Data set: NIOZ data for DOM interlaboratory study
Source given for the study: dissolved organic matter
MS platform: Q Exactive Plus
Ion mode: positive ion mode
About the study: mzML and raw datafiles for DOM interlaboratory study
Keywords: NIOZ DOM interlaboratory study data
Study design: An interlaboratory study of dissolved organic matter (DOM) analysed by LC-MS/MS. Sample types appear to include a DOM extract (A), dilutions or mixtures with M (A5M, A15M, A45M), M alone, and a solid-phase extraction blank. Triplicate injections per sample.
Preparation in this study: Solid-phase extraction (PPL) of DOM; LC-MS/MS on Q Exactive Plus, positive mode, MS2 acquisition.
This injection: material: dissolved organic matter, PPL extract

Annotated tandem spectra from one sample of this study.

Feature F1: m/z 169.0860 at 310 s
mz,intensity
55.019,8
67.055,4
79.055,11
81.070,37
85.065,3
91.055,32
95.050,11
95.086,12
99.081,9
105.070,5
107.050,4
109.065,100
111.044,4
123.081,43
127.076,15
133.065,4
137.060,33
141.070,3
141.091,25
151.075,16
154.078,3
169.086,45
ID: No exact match. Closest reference: Vanylglycol, COc1cc(C(O)CO)ccc1O ([M+H-H2O]+ 167.0703), shifted by +2.0157 (+H2). 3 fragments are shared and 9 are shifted. That gives C9H13O3+. The scaffold is a hypothesis.

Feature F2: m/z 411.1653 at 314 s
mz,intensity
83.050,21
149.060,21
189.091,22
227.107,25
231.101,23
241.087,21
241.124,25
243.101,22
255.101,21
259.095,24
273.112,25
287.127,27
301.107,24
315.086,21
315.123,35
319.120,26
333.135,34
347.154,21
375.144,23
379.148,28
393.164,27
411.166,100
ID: Ion C20H27O9+, likely [M+H]+ of C20H26O9; structure open.

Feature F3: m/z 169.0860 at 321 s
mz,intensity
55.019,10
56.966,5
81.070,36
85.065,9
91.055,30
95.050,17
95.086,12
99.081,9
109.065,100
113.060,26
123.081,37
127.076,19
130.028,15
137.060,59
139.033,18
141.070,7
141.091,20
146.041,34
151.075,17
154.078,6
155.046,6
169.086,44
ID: Ion formula C9H13O3+; adduct and structure open.

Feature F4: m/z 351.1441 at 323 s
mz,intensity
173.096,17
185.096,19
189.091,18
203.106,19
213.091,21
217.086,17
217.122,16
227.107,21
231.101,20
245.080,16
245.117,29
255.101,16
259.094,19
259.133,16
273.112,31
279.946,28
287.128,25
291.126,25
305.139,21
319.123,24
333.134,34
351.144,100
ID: Ion C18H23O7+, likely [M+H]+ of C18H22O7; structure open.

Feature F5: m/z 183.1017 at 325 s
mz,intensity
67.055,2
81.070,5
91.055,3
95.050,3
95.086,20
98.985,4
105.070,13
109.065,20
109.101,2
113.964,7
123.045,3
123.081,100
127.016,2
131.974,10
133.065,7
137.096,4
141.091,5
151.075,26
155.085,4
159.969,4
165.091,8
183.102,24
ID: Ion formula C10H15O3+; adduct and structure open.

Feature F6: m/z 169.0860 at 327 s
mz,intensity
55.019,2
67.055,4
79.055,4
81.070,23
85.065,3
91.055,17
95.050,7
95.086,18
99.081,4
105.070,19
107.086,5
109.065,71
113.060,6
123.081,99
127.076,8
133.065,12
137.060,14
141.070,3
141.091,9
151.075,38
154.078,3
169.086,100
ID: Ion formula C9H13O3+; adduct and structure open.
Chance of each structure for C9H12O3 [M+H]+: 3-methyl-2-(3-oxobutyl)-2H-furan-5-one, CC(=O)CCC1OC(=O)C=C1C: 0.05 | Epoxyoxophorone, CC1(C)CC(=O)C2OC2(C)C1=O: 0.04 | 2-(3-oxobutyl)cyclopentane-1,3-dione, CC(=O)CCC1C(=O)CCC1=O: 0.03 | CC(=O)CCC1=C(C)COC1=O (in silico): 0.03 | none of these: 0.85

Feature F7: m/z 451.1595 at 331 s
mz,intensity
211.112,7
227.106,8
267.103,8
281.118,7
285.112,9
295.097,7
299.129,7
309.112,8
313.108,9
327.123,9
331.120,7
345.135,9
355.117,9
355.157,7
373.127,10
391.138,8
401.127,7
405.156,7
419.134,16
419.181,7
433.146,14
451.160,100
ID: Ion formula C22H27O10+; adduct and structure open.

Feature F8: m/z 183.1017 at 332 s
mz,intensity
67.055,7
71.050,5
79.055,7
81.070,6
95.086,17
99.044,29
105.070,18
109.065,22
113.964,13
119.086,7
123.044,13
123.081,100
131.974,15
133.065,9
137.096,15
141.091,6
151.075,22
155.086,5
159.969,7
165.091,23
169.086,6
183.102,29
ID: Ion formula C10H15O3+; adduct and structure open.

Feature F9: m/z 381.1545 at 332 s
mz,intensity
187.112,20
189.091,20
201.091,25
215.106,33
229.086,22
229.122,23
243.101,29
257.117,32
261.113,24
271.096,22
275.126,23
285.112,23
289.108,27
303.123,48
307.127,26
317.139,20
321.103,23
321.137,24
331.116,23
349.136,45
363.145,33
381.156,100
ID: Ion C19H25O8+, likely [M+H]+ of C19H24O8; structure open.

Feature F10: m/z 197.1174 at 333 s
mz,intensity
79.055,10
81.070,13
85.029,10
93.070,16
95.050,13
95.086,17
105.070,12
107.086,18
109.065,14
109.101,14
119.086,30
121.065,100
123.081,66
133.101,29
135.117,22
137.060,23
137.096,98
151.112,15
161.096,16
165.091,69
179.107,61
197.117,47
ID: Ion formula C11H17O3+; adduct and structure open.

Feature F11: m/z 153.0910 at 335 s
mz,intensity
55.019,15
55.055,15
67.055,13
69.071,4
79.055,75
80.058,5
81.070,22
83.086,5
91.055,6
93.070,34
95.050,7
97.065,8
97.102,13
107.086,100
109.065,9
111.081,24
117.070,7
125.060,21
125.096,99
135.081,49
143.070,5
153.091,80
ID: Ion formula C9H13O2+; adduct and structure open. May be an in-source fragment.

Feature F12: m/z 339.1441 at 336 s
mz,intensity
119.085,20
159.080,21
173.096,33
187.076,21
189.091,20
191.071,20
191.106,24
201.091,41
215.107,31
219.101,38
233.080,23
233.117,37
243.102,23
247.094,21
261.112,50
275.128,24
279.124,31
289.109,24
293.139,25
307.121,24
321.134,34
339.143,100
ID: Ion C17H23O7+, likely [M+H]+ of C17H22O7; structure open.

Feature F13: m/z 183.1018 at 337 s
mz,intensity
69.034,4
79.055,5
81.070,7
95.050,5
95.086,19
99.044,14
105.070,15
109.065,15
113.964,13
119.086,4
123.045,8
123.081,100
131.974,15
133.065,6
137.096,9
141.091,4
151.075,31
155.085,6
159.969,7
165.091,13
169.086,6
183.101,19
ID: Ion formula C10H15O3+; adduct and structure open.

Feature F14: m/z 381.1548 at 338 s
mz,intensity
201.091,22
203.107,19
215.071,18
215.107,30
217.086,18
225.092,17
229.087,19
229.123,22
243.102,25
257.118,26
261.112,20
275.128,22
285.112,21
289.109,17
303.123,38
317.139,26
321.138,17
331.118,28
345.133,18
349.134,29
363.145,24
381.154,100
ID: Ion C19H25O8+, likely [M+H]+ of C19H24O8; structure open.

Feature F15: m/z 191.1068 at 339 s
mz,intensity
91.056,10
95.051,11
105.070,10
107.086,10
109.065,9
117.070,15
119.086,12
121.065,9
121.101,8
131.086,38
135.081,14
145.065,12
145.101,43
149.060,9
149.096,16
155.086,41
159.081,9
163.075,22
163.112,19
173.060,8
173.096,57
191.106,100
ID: Ion formula C12H15O2+; adduct and structure open.
Chance of each structure: CCC=Cc1oc(O)c2c1CCC=C2 as [M+H]+: 0.09 | O=C1CC2CCC(=O)C2CC=CCCO1 as [M+H-H2O]+: 0.05 | O=C(O)CCCCCCC1=CC=CC1=O as [M+H-H2O]+ (in silico): 0.04 | none of these: 0.82

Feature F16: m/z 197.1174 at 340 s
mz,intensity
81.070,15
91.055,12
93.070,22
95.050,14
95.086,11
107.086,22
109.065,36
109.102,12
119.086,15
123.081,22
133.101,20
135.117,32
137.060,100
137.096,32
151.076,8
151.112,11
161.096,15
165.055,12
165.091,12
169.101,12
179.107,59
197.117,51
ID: Ion formula C11H17O3+; adduct and structure open.

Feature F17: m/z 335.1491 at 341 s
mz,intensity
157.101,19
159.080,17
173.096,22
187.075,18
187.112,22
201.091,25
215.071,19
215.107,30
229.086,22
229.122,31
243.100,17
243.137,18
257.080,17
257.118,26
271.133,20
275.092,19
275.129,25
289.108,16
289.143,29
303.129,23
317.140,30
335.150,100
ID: Ion formula C18H23O6+; adduct and structure open.

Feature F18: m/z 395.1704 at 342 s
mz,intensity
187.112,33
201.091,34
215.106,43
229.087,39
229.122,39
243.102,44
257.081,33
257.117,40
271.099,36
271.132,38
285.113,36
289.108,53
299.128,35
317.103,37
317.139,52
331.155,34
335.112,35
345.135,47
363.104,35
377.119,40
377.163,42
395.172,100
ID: Ion C20H27O8+, likely [M+H]+ of C20H26O8; structure open.

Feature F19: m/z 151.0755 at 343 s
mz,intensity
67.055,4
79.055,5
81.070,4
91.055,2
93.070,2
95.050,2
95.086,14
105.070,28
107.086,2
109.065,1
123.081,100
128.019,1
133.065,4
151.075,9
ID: Ion formula C9H11O2+; adduct and structure open.

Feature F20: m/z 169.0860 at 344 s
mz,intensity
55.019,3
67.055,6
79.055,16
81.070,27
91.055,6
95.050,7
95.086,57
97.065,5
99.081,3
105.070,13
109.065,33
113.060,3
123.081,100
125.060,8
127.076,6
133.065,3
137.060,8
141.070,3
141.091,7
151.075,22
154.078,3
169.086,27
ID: Ion formula C9H13O3+; adduct and structure open.
Chance of each structure for C9H12O3 [M+H]+: 3-methyl-2-(3-oxobutyl)-2H-furan-5-one, CC(=O)CCC1OC(=O)C=C1C: 0.04 | Epoxyoxophorone, CC1(C)CC(=O)C2OC2(C)C1=O: 0.04 | 2-(3-oxobutyl)cyclopentane-1,3-dione, CC(=O)CCC1C(=O)CCC1=O: 0.03 | CC(=O)CCC1=C(C)COC1=O (in silico): 0.03 | none of these: 0.86

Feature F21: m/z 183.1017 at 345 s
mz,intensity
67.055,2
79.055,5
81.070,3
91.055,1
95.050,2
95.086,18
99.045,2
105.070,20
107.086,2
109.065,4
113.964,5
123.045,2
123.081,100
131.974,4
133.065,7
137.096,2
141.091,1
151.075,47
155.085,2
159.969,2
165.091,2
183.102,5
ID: Ion formula C10H15O3+; adduct and structure open.

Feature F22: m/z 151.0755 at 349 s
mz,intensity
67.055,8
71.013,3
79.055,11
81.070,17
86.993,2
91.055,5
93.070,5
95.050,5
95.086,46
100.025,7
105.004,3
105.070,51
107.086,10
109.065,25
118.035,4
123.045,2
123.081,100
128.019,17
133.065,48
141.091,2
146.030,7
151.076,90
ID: Ion formula C9H11O2+; adduct and structure open.

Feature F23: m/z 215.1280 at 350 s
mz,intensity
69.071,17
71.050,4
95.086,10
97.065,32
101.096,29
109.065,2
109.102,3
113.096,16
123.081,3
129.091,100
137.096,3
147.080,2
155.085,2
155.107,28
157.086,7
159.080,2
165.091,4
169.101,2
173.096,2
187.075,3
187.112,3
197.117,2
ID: Ion formula C11H19O4+; adduct and structure open.

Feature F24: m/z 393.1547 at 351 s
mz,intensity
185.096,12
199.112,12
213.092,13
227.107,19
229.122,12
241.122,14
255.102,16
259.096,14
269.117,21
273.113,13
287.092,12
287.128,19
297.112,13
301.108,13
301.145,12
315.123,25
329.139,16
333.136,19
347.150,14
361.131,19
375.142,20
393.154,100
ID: Ion C20H25O8+, likely [M+H]+ of C20H24O8; structure open.

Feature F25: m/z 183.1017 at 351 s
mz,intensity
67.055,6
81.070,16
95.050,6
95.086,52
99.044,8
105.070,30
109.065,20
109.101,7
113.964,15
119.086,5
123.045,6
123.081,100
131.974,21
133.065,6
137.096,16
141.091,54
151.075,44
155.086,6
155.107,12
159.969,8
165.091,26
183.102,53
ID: Ion formula C10H15O3+; adduct and structure open.
